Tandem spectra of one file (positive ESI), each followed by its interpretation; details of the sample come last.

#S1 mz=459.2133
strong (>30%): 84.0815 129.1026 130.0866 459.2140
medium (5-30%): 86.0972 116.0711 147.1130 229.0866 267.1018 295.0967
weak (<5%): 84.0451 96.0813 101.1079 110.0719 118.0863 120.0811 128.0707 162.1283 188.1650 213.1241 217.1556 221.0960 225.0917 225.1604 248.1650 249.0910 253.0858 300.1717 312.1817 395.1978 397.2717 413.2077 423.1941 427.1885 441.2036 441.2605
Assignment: Ion formula probably C24H31N2O7+. Retention 233 s.
Fragment ions: 84.0815 C5H10N+; 86.0972 C5H12N+; 116.0711 C5H10NO2+; 129.1026 C6H13N2O+; 130.0866 C6H12NO2+; 147.1130 C6H15N2O2+; 213.1241 C10H17N2O3+; 229.0866 C14H13O3+; 249.0910 C17H13O2+; 267.1018 C17H15O3+; 295.0967 C18H15O4+; 459.2140 C24H31N2O7+ precursor

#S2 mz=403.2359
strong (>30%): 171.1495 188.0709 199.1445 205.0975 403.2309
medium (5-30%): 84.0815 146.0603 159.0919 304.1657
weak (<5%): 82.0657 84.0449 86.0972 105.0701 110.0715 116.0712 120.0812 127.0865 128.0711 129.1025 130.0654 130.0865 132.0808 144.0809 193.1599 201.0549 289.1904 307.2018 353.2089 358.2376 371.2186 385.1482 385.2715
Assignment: Ion C21H31N4O4+, likely [M+H]+ of C21H30N4O4; structure open. Retention 247 s.
Fragment ions: 84.0815 C5H10N+; 86.0972 C5H12N+; 146.0603 C9H8NO+; 159.0919 C10H11N2+; 171.1495 C9H19N2O+; 188.0709 C11H10NO2+; 199.1445 C10H19N2O2+; 205.0975 C11H13N2O2+; 304.1657 C16H22N3O3+ (loss of C5H9NO); 403.2309 C21H31N4O4+ precursor
Structure candidates for C21H30N4O4 [M+H]+, most likely first: CC(C)C(N)C(=O)NC(C(=O)NC(Cc1c[nH]c2ccccc12)C(=O)O)C(C)C, p=0.30; not listed, p=0.70

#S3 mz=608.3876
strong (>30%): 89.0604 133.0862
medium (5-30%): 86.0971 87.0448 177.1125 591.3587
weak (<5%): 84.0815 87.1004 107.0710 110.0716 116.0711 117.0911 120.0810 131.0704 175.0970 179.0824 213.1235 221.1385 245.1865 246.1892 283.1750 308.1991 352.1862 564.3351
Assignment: Ion formula C26H58NO14+; adduct and structure open. Retention 251 s.
Fragment ions: 87.0448 C4H7O2+; 89.0604 C4H9O2+; 131.0704 C6H11O3+; 133.0862 C6H13O3+; 177.1125 C8H17O4+; 591.3587 C26H55O14+ (loss of NH3)

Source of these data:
Organism: Mus musculus
MS platform: Q Exactive
Preparation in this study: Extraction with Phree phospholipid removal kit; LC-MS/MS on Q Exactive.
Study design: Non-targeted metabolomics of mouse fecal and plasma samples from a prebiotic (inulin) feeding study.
Treatment: inulin prebiotic
Extract: Phree phospholipid removal kit
Material: feces
Study: Plasma and Fecal Samples
Accession: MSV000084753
